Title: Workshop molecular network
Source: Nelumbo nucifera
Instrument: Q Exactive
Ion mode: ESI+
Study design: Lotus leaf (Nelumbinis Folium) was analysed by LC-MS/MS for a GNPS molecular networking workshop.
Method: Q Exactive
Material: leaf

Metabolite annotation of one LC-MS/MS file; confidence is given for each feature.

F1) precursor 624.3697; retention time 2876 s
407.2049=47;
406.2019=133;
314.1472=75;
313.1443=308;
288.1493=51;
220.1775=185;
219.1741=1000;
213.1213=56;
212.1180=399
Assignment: No confident match or formula.

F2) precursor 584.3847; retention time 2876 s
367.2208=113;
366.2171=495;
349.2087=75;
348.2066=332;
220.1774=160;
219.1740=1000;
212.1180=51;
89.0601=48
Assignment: No annotation.

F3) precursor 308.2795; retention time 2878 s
292.1439=45;
254.1203=183;
245.0691=48;
243.9214=50;
240.0990=45;
238.9156=72;
221.9064=49;
220.9058=453;
212.1179=103;
203.8965=56;
202.8952=341;
198.0579=119;
184.8850=68;
151.0964=305 "C6H15O4+ (C10H23N lost)";
135.1164=48 "C10H15+ (C6H23NO4 lost)";
133.0858=199;
123.1173=76 "C9H15+ (C7H23NO4 lost)";
121.1011=55 "C9H13+ (C7H25NO4 lost)";
109.1014=218 "C8H13+ (C8H25NO4 lost)";
107.0705=44 "C4H11O3+";
97.1014=68 "C7H13+";
95.0859=108 "C7H11+";
93.0701=46 "C7H9+";
90.0633=53;
89.0601=1000;
88.0218=67;
86.0968=154;
85.1017=279 "C6H13+";
83.0860=97 "C6H11+";
81.0703=82 "C6H9+";
73.0652=50 "C4H9O+";
72.0450=168;
71.0862=298 "C5H11+";
69.0706=93 "C5H9+";
67.0547=45 "C5H7+";
57.0706=301 "C4H9+"
Assignment: Likely formula C16H34O4 ([M+NH4]+, ion C16H38NO4+). Class: Organooxygen compounds.

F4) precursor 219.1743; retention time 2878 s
219.1740=1000 "C15H23O+ precursor";
205.1585=14 "C14H21O+ (CH2 lost)";
204.1461=18;
203.1428=107 "C14H19O+ (CH4 lost)";
135.9257=7;
121.1012=8 "C9H13+ (C6H10O lost)";
119.0853=5 "C9H11+ (C6H12O lost)"
Assignment: Likely formula C15H22O ([M+H]+, ion C15H23O+).

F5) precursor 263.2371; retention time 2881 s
263.2367=91 "C18H31O+ precursor";
245.2259=55 "C18H29+ (H2O lost)";
225.0423=85;
220.1772=67;
219.1741=1000 "C15H23O+ (C3H8 lost)";
199.0636=40;
149.1325=40 "C11H17+ (C7H14O lost)";
146.0711=61;
135.1167=72 "C10H15+ (C8H16O lost)";
133.1015=45 "C10H13+ (C8H18O lost)";
123.1169=61 "C9H15+ (C9H16O lost)";
121.1012=97 "C9H13+ (C9H18O lost)";
119.0858=41 "C9H11+ (C9H20O lost)";
119.0492=105;
109.1014=118 "C8H13+ (C10H18O lost)";
107.0858=68 "C8H11+ (C10H20O lost)";
95.0859=194 "C7H11+ (C11H20O lost)";
93.0702=77 "C7H9+ (C11H22O lost)";
83.0862=41 "C6H11+ (C12H20O lost)";
81.0704=177 "C6H9+ (C12H22O lost)";
69.0705=57 "C5H9+ (C13H22O lost)";
67.0549=76 "C5H7+ (C13H24O lost)";
57.0706=67 "C4H9+"
Assignment: The ion is C18H31O+.

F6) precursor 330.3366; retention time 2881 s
330.3360=1000 "C20H44NO2+ precursor";
313.3292=7;
313.2733=21;
312.3256=42 "C20H42NO+ (H2O lost)";
238.0970=7;
213.1208=5;
212.1179=35;
195.0917=6;
137.1322=7 "C10H17+ (C10H27NO2 lost)";
123.1169=20 "C9H15+";
121.1011=6 "C9H13+";
119.0604=11;
111.1168=6 "C8H15+";
109.1013=40 "C8H13+";
106.0865=41;
102.0918=6;
98.9845=71;
97.1016=19 "C7H13+";
95.0859=71 "C7H11+";
94.0653=7;
88.0760=31;
85.1016=71 "C6H13+";
83.0860=33 "C6H11+";
81.0703=42 "C6H9+";
71.0861=100 "C5H11+";
70.0657=10;
69.0705=19 "C5H9+";
67.0548=23 "C5H7+";
57.0706=118 "C4H9+";
57.0342=10 "C3H5O+";
55.0548=6 "C4H7+"
Assignment: The ion is C20H44NO2+.

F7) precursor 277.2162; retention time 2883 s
277.2154=95 "C18H29O2+ precursor";
236.1721=228;
235.1688=1000 "C15H23O2+ (C3H6 lost)";
219.1740=173 "C15H23O+ (C3H6O lost)";
179.1063=86 "C11H15O2+ (C7H14 lost)";
149.1323=104 "C11H17+ (C7H12O2 lost)";
149.0231=697;
135.1167=146 "C10H15+ (C8H14O2 lost)";
133.1010=51 "C10H13+ (C8H16O2 lost)";
121.1012=178 "C9H13+ (C9H16O2 lost)";
119.0855=51 "C9H11+ (C9H18O2 lost)";
109.1014=89 "C8H13+ (C10H16O2 lost)";
107.0857=139 "C8H11+ (C10H18O2 lost)";
105.0701=42 "C8H9+ (C10H20O2 lost)";
95.0858=177 "C7H11+ (C11H18O2 lost)";
93.0702=177 "C7H9+ (C11H20O2 lost)";
83.0860=46 "C6H11+ (C12H18O2 lost)";
81.0703=156 "C6H9+ (C12H20O2 lost)";
79.0547=69 "C6H7+ (C12H22O2 lost)";
69.0705=53 "C5H9+";
67.0548=120 "C5H7+";
57.0706=187 "C4H9+"
Assignment: The ion is C18H29O2+.

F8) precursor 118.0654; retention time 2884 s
118.0651=1000 "C8H8N+ precursor";
109.0652=75;
105.0450=94;
100.1123=87;
95.0495=263;
92.9994=152;
91.0546=836 "C7H7+ (HCN lost)";
88.0759=39;
81.0340=37;
77.0391=43 "C6H5+ (C2H3N lost)";
76.9335=59;
76.0398=36;
74.0969=70;
72.0813=76;
72.0450=381;
70.0659=35;
65.0391=40 "C5H5+ (C3H3N lost)";
59.0737=101;
58.0658=89;
53.0393=374 "C4H5+ (C4H3N lost)"
Assignment: The ion is C8H8N+.

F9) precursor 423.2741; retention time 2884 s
369.2420=208 "C24H33O3+ (3 H2O lost)";
303.2313=199 "C20H31O2+ (C4H8O4 lost)";
261.2209=224 "C18H29O+ (C6H10O5 lost)";
173.1321=350 "C13H17+";
161.1323=300 "C12H17+";
159.1165=401 "C12H15+";
149.1323=407 "C11H17+";
147.1166=497 "C11H15+";
145.1010=449 "C11H13+";
135.1168=479 "C10H15+";
133.1011=548 "C10H13+";
133.0859=368;
131.0853=405 "C10H11+";
127.0389=370 "C6H7O3+";
123.1168=256 "C9H15+";
121.1012=848 "C9H13+";
119.0855=429 "C9H11+";
117.0700=216 "C9H9+";
109.1013=654 "C8H13+";
107.0857=637 "C8H11+";
105.0701=340 "C8H9+";
99.0443=485 "C5H7O2+";
97.0287=812 "C5H5O2+";
95.0859=944 "C7H11+";
93.0702=761 "C7H9+";
91.0545=228 "C7H7+";
89.0601=854;
85.0290=231 "C4H5O2+";
83.0860=255 "C6H11+";
81.0703=1000 "C6H9+";
81.0340=465 "C5H5O+";
79.0548=381 "C6H7+";
69.0705=264 "C5H9+";
69.0341=327 "C4H5O+";
67.0549=699 "C5H7+";
57.0706=240 "C4H9+"
Assignment: The ion is C24H39O6+.

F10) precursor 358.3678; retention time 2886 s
358.3672=1000 "C22H48NO2+ precursor";
356.3528=9;
341.3613=12;
340.3570=40 "C22H46NO+ (H2O lost)";
317.1777=18;
297.2977=37;
296.2944=127 "C19H38NO+ (C3H10O lost)";
242.2475=5 "C15H32NO+ (C7H16O lost)";
240.2320=7;
197.0122=12;
179.0013=6;
163.0749=19;
148.0603=7;
130.0497=7;
121.1010=6 "C9H13+";
116.0707=9;
106.0865=37;
105.0700=8;
105.0336=7;
102.0916=9;
95.0856=8 "C7H11+";
88.0761=35;
85.1017=6 "C6H13+";
84.9601=10;
83.0858=5 "C6H11+";
81.0703=6 "C6H9+";
71.0862=8 "C5H11+";
70.0656=8;
57.0707=15 "C4H9+"
Assignment: The ion is C22H48NO2+.

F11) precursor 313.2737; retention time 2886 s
313.2728=401 "C19H37O3+ precursor";
267.9283=107;
257.2469=85 "C16H33O2+ (C3H4O lost)";
253.1590=61;
249.9182=65;
161.0594=43;
157.0646=73;
123.1169=122 "C9H15+ (C10H22O3 lost)";
121.1011=46 "C9H13+ (C10H24O3 lost)";
119.0489=42;
113.0599=41 "C6H9O2+";
109.1014=287 "C8H13+";
107.0856=48 "C8H11+";
103.0755=58 "C5H11O2+";
99.0806=72 "C6H11O+";
97.1016=173 "C7H13+";
95.0859=453 "C7H11+";
89.0601=93;
85.1016=486 "C6H13+";
84.9601=90;
83.0860=323 "C6H11+";
81.0703=348 "C6H9+";
79.0547=45 "C6H7+";
71.0861=808 "C5H11+";
69.0705=229 "C5H9+";
67.0548=196 "C5H7+";
58.0738=40;
57.0706=1000 "C4H9+";
57.0342=292 "C3H5O+";
55.0550=113 "C4H7+"
Assignment: [M+H-H2O]+ of MG 16:0, C19H38O4.

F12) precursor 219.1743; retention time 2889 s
219.1741=1000 "C15H23O+ precursor";
205.1590=12 "C14H21O+ (CH2 lost)";
204.1465=16;
203.1429=110 "C14H19O+ (CH4 lost)";
121.1012=6 "C9H13+ (C6H10O lost)"
Assignment: The ion is C15H23O+. May be an in-source fragment.

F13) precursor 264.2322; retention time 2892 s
262.1444=47;
225.0429=43;
220.1774=170;
219.1740=1000 "C15H23O+ (C2H7N lost)";
195.0916=61;
160.9867=226;
146.0709=60;
142.9762=148;
135.1168=44 "C10H15+ (C7H15NO lost)";
123.1169=64 "C9H15+ (C8H15NO lost)";
121.1011=49 "C9H13+ (C8H17NO lost)";
119.9601=49;
119.0601=50;
119.0491=280 "C8H7O+ (C9H23N lost)";
109.1015=68 "C8H13+ (C9H17NO lost)";
101.9501=159;
95.0858=119 "C7H11+ (C10H19NO lost)";
83.0859=46 "C6H11+ (C11H19NO lost)";
81.0704=100 "C6H9+ (C11H21NO lost)";
81.0339=40 "C5H5O+ (C12H25N lost)";
69.0707=55 "C5H9+ (C12H21NO lost)";
69.0340=49 "C4H5O+ (C13H25N lost)";
67.0548=46 "C5H7+ (C12H23NO lost)";
57.0706=69 "C4H9+"
Assignment: The ion is C17H30NO+. Class: Benzene and substituted derivatives.

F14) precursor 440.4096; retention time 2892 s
440.4091=341 "C27H54NO3+ precursor";
341.3236=243;
340.3204=1000 "C21H42NO2+ (C6H12O lost)";
301.2922=45;
300.2890=178;
284.2661=83;
283.2626=392 "C18H35O2+ (C9H19NO lost)";
133.0858=59;
123.1168=59 "C9H15+";
102.0916=110 "C5H12NO+";
89.0601=155;
85.0652=74 "C5H9O+";
62.0607=203 "C2H8NO+";
57.0706=63 "C4H9+"
Assignment: Likely formula C27H53NO3 ([M+H]+, ion C27H54NO3+).
Chance of each structure for C27H53NO3 [M+H]+: CCCCCCCCCCCCCCCC(=O)OCCN1C(C)(C)CC(O)CC1(C)C (in silico), p=0.20; none of these, p=0.80

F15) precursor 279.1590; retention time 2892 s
277.1796=55;
249.0907=61;
236.1722=91;
235.1691=104 "C15H23O2+ (CO2 lost)";
219.1740=170;
215.9266=81;
210.9213=90;
192.9109=172;
174.9004=123;
156.8895=49;
150.0264=78;
149.1323=51 "C11H17+ (C5H6O4 lost)";
149.0231=1000 "C8H5O3+ (C8H18O lost)";
137.1324=48 "C10H17+ (C6H6O4 lost)";
135.1168=74 "C10H15+ (C6H8O4 lost)";
123.1168=79 "C9H15+ (C7H8O4 lost)";
121.1012=79 "C9H13+ (C7H10O4 lost)";
109.1013=121 "C8H13+ (C8H10O4 lost)";
107.0858=70 "C8H11+ (C8H12O4 lost)";
97.1017=44 "C7H13+ (C9H10O4 lost)";
95.0859=265 "C7H11+ (C9H12O4 lost)";
93.0702=64 "C7H9+ (C9H14O4 lost)";
83.0860=59 "C6H11+ (C10H12O4 lost)";
81.0704=237 "C6H9+ (C10H14O4 lost)";
69.0705=68 "C5H9+";
67.0548=162 "C5H7+";
57.0706=220 "C4H9+"
Assignment: The ion is C16H23O4+. Class: Benzene and substituted derivatives. May be an in-source fragment.

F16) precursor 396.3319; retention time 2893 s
219.1734=44;
177.1116=47 "C8H17O4+";
133.0858=406 "C6H13O3+";
123.1167=42 "C9H15+";
109.1012=77 "C8H13+";
95.0860=57 "C7H11+";
89.0601=1000 "C4H9O2+";
85.1016=268 "C6H13+";
83.0861=64 "C6H11+";
81.0704=67 "C6H9+";
71.0861=283 "C5H11+";
69.0704=44 "C5H9+";
57.0706=232 "C4H9+"
Assignment: Likely formula C20H42O6 ([M+NH4]+, ion C20H46NO6+). Class: Organooxygen compounds.
Chance of each structure for C20H42O6 [M+NH4]+: 2-[2-[2-[2-(2-decoxyethoxy)ethoxy]ethoxy]ethoxy]ethanol, CCCCCCCCCCOCCOCCOCCOCCOCCO, p=0.52; CCCCC(C)CCCCOCCOCCOCCOCCOCCO, p=0.06; CCCCCCC(C)CCOCCOCCOCCOCCOCCO, p=0.05; CC(C)CCCCCCCOCCOCCOCCOCCOCCO, p=0.04; CCCCCC(C)CCCOCCOCCOCCOCCOCCO, p=0.04; none of these, p=0.29

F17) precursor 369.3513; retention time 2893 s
369.3461=485;
340.3196=258;
325.3295=205;
324.3256=980;
285.0085=209;
283.2626=336;
259.2414=175 "C19H31+ (C8H14 lost)";
219.1744=191;
215.1789=206 "C16H23+ (C11H22 lost)";
189.1637=216 "C14H21+ (C13H24 lost)";
175.1481=357 "C13H19+ (C14H26 lost)";
161.1322=831 "C12H17+";
149.1324=373 "C11H17+";
147.1166=1000 "C11H15+";
135.1167=660 "C10H15+";
133.1011=340 "C10H13+";
123.1168=727 "C9H15+";
121.1011=372 "C9H13+";
119.9935=199;
119.0856=213 "C9H11+";
116.1070=661;
111.1168=196 "C8H15+";
109.1014=928 "C8H13+";
107.0857=331 "C8H11+";
105.0701=393 "C8H9+";
97.1014=324 "C7H13+";
95.0858=955 "C7H11+";
93.0701=342 "C7H9+";
89.0601=214;
88.0218=179;
83.0860=395 "C6H11+";
81.0703=878 "C6H9+";
71.0861=321 "C5H11+";
69.0706=298 "C5H9+";
67.0548=245 "C5H7+";
57.0706=413 "C4H9+"
Assignment: The ion is C27H45+. Class: Steroids and steroid derivatives.
Chance of each structure: Cholesterol, CC(C)CCCC(C)C1CCC2C3CC=C4CC(O)CCC4(C)C3CCC12C as [M+H-H2O]+, p=0.29; 5-beta-cholestan-3-beta,6-beta-diol, CC(C)CCCC(C)C1CCC2C3CC(O)C4CC(O)CCC4(C)C3CCC12C as [M+H-2H2O]+, p=0.10; CC(C)CCCC(C)C1CCC2C3CCC4CC(O)CC(O)C4(C)C3CCC12C as [M+H-2H2O]+, p=0.05; 5beta-cholestane-3alpha,7alpha-diol, CC(C)CCCC(C)C1CCC2C3C(O)CC4CC(O)CCC4(C)C3CCC12C as [M+H-2H2O]+, p=0.04; 5alpha-Hydroxycholesterol, CC(C)CCCC(C)C1CCC2C3CCC4(O)CC(O)CCC4(C)C3CCC12C as [M+H-2H2O]+, p=0.03; none of these, p=0.49

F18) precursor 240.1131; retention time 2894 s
240.1126=572 "C14H14N3O+ precursor";
224.0900=61;
223.0861=333 "C14H11N2O+ (NH3 lost)";
212.1176=73 "C13H14N3+ (CO lost)";
210.9205=51;
200.2368=326;
200.2003=230;
196.0953=175;
195.0914=1000 "C13H11N2+ (CH3NO lost)";
192.9111=125;
176.9589=130;
176.0869=48;
174.9002=121;
173.0827=49;
158.9485=61;
147.0552=177 "C8H7N2O+ (C6H7N lost)";
137.0706=122 "C7H9N2O+ (C7H5N lost)";
133.0857=60;
122.0601=385 "C7H8NO+ (C7H6N2 lost)";
120.0636=68;
119.0604=872 "C7H7N2+ (C7H7NO lost)";
109.1013=92;
104.0496=142 "C7H6N+ (C7H8N2O lost)";
97.1014=50;
95.0858=148;
95.0685=48;
94.0655=888 "C6H8N+ (C8H6N2O lost)";
89.0602=160;
83.0859=76;
81.0703=131 "C6H9+ (C8H5N3O lost)";
72.0448=74 "C3H6NO+ (C11H8N2 lost)";
71.0861=108;
69.0705=95 "C5H9+ (C9H5N3O lost)";
67.0548=83 "C5H7+ (C9H7N3O lost)";
57.0706=252 "C4H9+ (C10H5N3O lost)";
55.0548=51 "C4H7+ (C10H7N3O lost)"
Assignment: Likely formula C14H13N3O ([M+H]+, ion C14H14N3O+).
